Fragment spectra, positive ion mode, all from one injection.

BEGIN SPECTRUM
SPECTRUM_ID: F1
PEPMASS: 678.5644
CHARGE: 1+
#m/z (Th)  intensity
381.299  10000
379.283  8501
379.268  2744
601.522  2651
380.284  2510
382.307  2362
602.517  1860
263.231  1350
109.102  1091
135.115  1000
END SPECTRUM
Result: Tentative composition C41H76NO6+. Observed at 344 s. Energy setting: 20.
Assigned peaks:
109.102 = C8H13+
379.283 = C23H39O4+
381.299 = C23H41O4+
601.522 = C39H69O4+ loss of C2H7NO2
602.517 = C38H68NO4+ loss of C3H8O2

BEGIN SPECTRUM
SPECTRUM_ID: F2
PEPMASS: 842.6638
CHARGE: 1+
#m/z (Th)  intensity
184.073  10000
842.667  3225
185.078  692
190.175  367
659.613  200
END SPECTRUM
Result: Level 3: PC 40:2 | C48H92NO8P | [M+H]+. Sum composition; the individual chains are not resolved. Observed at 334 s. Energy setting: 20.
Assigned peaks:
184.073 = C5H15NO4P+
842.667 = C48H93NO8P+ precursor

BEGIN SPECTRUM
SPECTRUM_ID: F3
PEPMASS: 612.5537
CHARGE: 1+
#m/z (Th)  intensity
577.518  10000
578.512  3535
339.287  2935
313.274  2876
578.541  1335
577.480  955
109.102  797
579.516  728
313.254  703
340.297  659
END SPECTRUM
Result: The ion is C37H74NO5+. Likely class: Glycerolipids. Observed at 340 s. Energy setting: 20.
Assigned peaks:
109.102 = C8H13+
313.254 = C22H33O+
313.274 = C19H37O3+
577.518 = C37H69O4+ loss of H2O + NH3
578.512 = C36H68NO4+ loss of CH6O

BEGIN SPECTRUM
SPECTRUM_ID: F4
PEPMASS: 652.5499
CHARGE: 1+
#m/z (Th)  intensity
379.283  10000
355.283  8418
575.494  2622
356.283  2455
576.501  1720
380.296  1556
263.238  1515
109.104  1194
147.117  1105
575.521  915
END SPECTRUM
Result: The ion is C39H74NO6+. Observed at 344 s. Energy setting: 20.
Assigned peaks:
147.117 = C11H15+
263.238 = C18H31O+
355.283 = C21H39O4+
379.283 = C23H39O4+
575.494 = C36H65NO4+•
576.501 = C36H66NO4+ loss of C3H8O2

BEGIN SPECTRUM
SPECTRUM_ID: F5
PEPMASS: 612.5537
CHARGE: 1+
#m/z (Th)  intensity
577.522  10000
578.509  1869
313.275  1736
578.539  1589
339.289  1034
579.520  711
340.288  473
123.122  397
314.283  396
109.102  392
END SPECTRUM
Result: C37H74NO5+; most likely C37H70O5 as [M+NH4]+. No structure assigned. Observed at 341 s. Energy setting: 20.
Assigned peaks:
313.275 = C19H37O3+
339.289 = C21H39O3+
577.522 = C37H69O4+ loss of H2O + NH3

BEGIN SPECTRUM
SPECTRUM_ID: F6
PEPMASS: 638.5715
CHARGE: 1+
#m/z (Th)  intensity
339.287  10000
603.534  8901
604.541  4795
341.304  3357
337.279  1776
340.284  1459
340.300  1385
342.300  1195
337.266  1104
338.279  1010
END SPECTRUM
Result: [M+NH4]+ of DG 36:2, C39H72O5 (rule-based lipid annotation). Observed at 343 s. Energy setting: 20.
Assigned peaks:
340.284 = C20H38NO3+
340.300 = C24H38N+
341.304 = C21H41O3+
342.300 = C20H40NO3+
603.534 = C39H71O4+ loss of H2O + NH3
604.541 = C39H72O4+•

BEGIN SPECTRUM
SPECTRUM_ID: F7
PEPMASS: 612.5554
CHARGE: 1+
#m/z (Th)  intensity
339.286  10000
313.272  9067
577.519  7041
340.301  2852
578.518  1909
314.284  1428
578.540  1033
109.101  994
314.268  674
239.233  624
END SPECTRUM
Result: Lipid: DG 16:0_18:1 (C37H70O5, [M+NH4]+). Double-bond positions are not determined. Observed at 336 s. Energy setting: 20.
Assigned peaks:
109.101 = C8H13+
313.272 = C19H37O3+
314.268 = C18H36NO3+
314.284 = C22H36N+
577.519 = C37H69O4+ loss of H2O + NH3

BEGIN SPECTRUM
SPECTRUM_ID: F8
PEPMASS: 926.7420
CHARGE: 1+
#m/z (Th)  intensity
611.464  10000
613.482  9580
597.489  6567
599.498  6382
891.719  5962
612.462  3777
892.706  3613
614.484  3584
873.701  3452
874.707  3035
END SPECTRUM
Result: The ion is C57H100NO8+. Observed at 336 s. Energy setting: 20.
Assigned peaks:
597.489 = C39H65O4+
611.464 = C39H63O5+
612.462 = C38H62NO5+
613.482 = C39H65O5+
873.701 = C57H93O6+ loss of 2 H2O + NH3
874.707 = C57H94O6+•
892.706 = C56H94NO7+ loss of CH6O

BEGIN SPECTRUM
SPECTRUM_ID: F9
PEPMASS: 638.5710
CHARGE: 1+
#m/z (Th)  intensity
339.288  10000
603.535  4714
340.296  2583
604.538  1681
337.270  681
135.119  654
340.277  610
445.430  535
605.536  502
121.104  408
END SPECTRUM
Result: Head-group and chain ions give diacylglycerol: DG 18:1_18:1, C39H72O5, [M+NH4]+. Chain lengths come from the fragments; sn-positions and double-bond positions are open. Observed at 342 s. Energy setting: 20.
Assigned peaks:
339.288 = C21H39O3+
603.535 = C39H71O4+ loss of H2O + NH3

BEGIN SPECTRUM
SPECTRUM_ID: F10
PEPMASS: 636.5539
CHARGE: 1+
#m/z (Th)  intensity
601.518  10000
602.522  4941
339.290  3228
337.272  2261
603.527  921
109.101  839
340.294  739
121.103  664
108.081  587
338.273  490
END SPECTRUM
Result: Fragments are those of a diacylglycerol. Mass fits DG 18:1_18:2, C39H70O5, as [M+NH4]+. Double-bond positions are not determined. Observed at 327 s. Energy setting: 20.
Assigned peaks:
108.081 = C7H10N+
109.101 = C8H13+
337.272 = C21H37O3+
339.290 = C21H39O3+
601.518 = C39H69O4+ loss of H2O + NH3

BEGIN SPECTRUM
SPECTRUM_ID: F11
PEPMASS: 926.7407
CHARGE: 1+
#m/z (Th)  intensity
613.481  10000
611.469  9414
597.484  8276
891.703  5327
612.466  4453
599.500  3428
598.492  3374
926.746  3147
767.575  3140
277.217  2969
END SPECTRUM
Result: The ion is C57H100NO8+. Observed at 340 s. Energy setting: 20.
Assigned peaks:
277.217 = C18H29O2+
599.500 = C39H67O4+
611.469 = C39H63O5+
612.466 = C38H62NO5+
613.481 = C39H65O5+
891.703 = C57H95O7+ loss of H2O + NH3
926.746 = C57H100NO8+ precursor

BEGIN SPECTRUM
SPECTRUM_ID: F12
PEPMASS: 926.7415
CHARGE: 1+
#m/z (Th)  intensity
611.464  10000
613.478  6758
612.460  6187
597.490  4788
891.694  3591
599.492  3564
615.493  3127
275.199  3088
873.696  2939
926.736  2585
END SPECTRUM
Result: The ion is C57H100NO8+. Likely class: Glycerolipids. Observed at 341 s. Energy setting: 20.
Assigned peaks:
275.199 = C18H27O2+
597.490 = C39H65O4+
599.492 = C38H65NO4+•
611.464 = C39H63O5+
612.460 = C38H62NO5+
873.696 = C57H93O6+ loss of 2 H2O + NH3
926.736 = C57H100NO8+ precursor

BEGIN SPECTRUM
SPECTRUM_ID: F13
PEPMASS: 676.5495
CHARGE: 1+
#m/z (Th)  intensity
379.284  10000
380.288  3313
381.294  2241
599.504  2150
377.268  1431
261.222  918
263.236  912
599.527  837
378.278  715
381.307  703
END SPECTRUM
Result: Tentative composition C41H74NO6+. Observed at 327 s. Energy setting: 20.
Assigned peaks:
261.222 = C18H29O+
263.236 = C18H31O+
377.268 = C23H37O4+
379.284 = C23H39O4+
599.504 = C39H67O4+ loss of C2H7NO2

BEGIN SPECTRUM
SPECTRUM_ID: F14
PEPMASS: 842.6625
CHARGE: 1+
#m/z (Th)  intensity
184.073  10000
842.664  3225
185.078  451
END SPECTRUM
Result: C48H93NO8P+; most likely C48H92NO8P as [M+H]+. No structure assigned. Observed at 336 s. Energy setting: 20.
Assigned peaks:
184.073 = C5H15NO4P+
842.664 = C48H93NO8P+ precursor

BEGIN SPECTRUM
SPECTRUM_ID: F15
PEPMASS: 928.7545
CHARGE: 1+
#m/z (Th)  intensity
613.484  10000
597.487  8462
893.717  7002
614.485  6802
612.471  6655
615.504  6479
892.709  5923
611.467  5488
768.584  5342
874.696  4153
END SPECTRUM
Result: The ion is C57H102NO8+. Observed at 337 s. Energy setting: 20.
Assigned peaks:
597.487 = C39H65O4+
611.467 = C39H63O5+
613.484 = C39H65O5+

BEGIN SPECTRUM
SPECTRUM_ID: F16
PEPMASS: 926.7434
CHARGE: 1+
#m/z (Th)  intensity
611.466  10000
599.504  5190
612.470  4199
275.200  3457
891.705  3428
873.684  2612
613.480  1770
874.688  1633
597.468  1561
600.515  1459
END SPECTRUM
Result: The ion is C57H100NO8+. Likely class: Glycerolipids. Observed at 344 s. Energy setting: 20.
Assigned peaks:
275.200 = C18H27O2+
599.504 = C39H67O4+
611.466 = C39H63O5+
613.480 = C39H65O5+
874.688 = C56H92NO6+ loss of CH8O2
891.705 = C57H95O7+ loss of H2O + NH3

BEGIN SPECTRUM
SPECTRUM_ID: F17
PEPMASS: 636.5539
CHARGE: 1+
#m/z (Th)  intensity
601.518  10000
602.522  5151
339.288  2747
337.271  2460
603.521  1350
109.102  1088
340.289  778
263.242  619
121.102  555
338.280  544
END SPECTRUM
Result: Head-group and chain ions give diacylglycerol: DG 18:1_18:2, C39H70O5, [M+NH4]+. Chain lengths come from the fragments; sn-positions and double-bond positions are open. Observed at 326 s. Energy setting: 20.
Assigned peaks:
109.102 = C8H13+
121.102 = C9H13+
339.288 = C21H39O3+
601.518 = C39H69O4+ loss of H2O + NH3

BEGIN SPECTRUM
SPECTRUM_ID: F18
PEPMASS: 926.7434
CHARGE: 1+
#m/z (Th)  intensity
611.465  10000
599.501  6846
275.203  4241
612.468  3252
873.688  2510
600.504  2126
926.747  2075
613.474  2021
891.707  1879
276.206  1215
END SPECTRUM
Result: The ion is C57H100NO8+. Likely class: Glycerolipids. Observed at 343 s. Energy setting: 20.
Assigned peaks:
599.501 = C39H67O4+
611.465 = C39H63O5+
613.474 = C38H63NO5+•
891.707 = C57H95O7+ loss of H2O + NH3
926.747 = C57H100NO8+ precursor

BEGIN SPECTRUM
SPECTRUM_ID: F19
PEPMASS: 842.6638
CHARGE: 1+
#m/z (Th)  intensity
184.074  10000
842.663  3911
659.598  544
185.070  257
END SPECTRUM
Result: Fragments are those of a phosphatidylcholine. Mass fits PC 40:2, C48H92NO8P, as [M+H]+. Observed at 335 s. Energy setting: 20.
Assigned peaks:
184.074 = C5H15NO4P+
659.598 = C43H79O4+
842.663 = C48H93NO8P+ precursor

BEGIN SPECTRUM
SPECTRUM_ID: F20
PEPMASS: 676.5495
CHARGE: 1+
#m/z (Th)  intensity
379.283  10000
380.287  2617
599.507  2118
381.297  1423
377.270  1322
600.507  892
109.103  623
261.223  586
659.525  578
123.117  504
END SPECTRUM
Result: Tentative composition C41H74NO6+. Observed at 326 s. Energy setting: 20.
Assigned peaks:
123.117 = C9H15+
261.223 = C18H29O+
377.270 = C23H37O4+
379.283 = C23H39O4+
659.525 = C41H71O6+ loss of NH3

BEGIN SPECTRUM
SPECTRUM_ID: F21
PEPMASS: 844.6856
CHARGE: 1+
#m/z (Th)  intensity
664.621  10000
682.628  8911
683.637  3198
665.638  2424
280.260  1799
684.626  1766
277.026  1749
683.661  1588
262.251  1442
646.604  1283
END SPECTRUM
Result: C48H94NO10+; most likely C48H93NO10 as [M+H]+. No structure assigned. Observed at 330 s. Energy setting: 20.
Assigned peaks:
646.604 = C46H78O+•
664.621 = C42H82NO4+
682.628 = C46H82O3+•
683.637 = C46H83O3+
683.661 = C46H85NO2+•

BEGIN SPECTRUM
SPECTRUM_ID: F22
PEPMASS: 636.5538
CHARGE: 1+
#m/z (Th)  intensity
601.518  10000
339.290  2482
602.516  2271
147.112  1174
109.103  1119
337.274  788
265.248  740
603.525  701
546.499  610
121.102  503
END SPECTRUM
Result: The ion is C39H74NO5+. Observed at 329 s. Energy setting: 20.
Assigned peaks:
121.102 = C9H13+
337.274 = C21H37O3+
339.290 = C21H39O3+
601.518 = C39H69O4+ loss of H2O + NH3
602.516 = C38H68NO4+ loss of CH6O

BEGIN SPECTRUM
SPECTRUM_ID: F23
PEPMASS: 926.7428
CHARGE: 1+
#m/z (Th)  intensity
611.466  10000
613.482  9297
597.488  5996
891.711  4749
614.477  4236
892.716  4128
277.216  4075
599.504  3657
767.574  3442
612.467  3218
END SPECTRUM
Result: The ion is C57H100NO8+. Observed at 337 s. Energy setting: 20.
Assigned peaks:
277.216 = C18H29O2+
597.488 = C39H65O4+
599.504 = C39H67O4+
611.466 = C39H63O5+
613.482 = C39H65O5+
614.477 = C38H64NO5+
767.574 = C47H77NO7+•
891.711 = C57H95O7+ loss of H2O + NH3
892.716 = C57H96O7+•

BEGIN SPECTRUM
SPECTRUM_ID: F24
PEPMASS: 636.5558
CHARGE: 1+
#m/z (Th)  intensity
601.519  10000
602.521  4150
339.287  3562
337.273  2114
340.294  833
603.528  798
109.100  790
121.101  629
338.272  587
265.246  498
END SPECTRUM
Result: DG 18:1_18:2, C39H70O5, [M+NH4]+; diacylglycerol by its class-specific fragments. Observed at 324 s. Energy setting: 20.
Assigned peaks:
109.100 = C8H13+
121.101 = C9H13+
337.273 = C21H37O3+
601.519 = C39H69O4+ loss of H2O + NH3

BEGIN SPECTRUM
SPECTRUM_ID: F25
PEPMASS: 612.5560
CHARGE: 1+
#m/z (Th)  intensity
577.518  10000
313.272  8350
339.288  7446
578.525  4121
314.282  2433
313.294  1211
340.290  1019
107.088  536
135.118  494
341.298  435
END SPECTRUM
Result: [M+NH4]+ of DG 16:0_18:1, C37H70O5 (rule-based lipid annotation). Observed at 337 s. Energy setting: 20.
Assigned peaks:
339.288 = C21H39O3+
577.518 = C37H69O4+ loss of H2O + NH3

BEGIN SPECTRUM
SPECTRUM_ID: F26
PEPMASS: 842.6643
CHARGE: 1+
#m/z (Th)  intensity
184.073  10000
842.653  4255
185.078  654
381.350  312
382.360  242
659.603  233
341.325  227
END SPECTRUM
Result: Lipid: PC 40:2 (C48H92NO8P, [M+H]+). Only the total of carbons and double bonds is known. Observed at 338 s. Energy setting: 20.
Assigned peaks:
184.073 = C5H15NO4P+

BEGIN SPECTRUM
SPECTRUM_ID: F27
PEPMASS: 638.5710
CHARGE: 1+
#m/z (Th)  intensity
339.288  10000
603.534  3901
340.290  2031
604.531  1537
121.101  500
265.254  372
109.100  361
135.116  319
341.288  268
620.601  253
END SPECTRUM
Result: diacylglycerol; DG 18:1_18:1; C39H72O5; [M+NH4]+. Observed at 342 s. Energy setting: 20.
Assigned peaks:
121.101 = C9H13+
339.288 = C21H39O3+
603.534 = C39H71O4+ loss of H2O + NH3
604.531 = C38H70NO4+ loss of CH6O

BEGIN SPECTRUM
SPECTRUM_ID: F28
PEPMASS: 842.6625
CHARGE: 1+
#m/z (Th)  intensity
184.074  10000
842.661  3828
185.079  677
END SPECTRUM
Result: phosphatidylcholine; PC 40:2; C48H92NO8P; [M+H]+. Only the total of carbons and double bonds is known. Observed at 336 s. Energy setting: 20.
Assigned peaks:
184.074 = C5H15NO4P+
842.661 = C48H93NO8P+ precursor

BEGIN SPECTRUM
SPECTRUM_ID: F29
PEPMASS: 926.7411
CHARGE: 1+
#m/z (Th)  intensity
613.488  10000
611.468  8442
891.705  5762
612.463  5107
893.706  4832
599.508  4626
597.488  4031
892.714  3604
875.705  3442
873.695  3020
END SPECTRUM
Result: The ion is C57H100NO8+. Observed at 334 s. Energy setting: 20.
Assigned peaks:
597.488 = C39H65O4+
611.468 = C39H63O5+
612.463 = C38H62NO5+
873.695 = C57H93O6+ loss of 2 H2O + NH3
875.705 = C56H93NO6+•
891.705 = C57H95O7+ loss of H2O + NH3
892.714 = C57H96O7+•
893.706 = C56H95NO7+•

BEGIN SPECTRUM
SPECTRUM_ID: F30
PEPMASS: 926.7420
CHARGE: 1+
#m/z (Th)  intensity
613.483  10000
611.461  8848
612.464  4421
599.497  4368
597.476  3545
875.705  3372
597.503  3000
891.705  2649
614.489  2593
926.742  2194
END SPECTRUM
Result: The ion is C57H100NO8+. Observed at 335 s. Energy setting: 20.
Assigned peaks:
613.483 = C39H65O5+
875.705 = C56H93NO6+•
891.705 = C57H95O7+ loss of H2O + NH3
926.742 = C57H100NO8+ precursor

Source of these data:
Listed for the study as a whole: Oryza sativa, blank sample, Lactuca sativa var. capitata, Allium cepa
Mass spectrometer: Waters Xevo G2 Q-Tof
This injection: cultivar: Enrei; tissue: seed; organism: Glycine max
Study: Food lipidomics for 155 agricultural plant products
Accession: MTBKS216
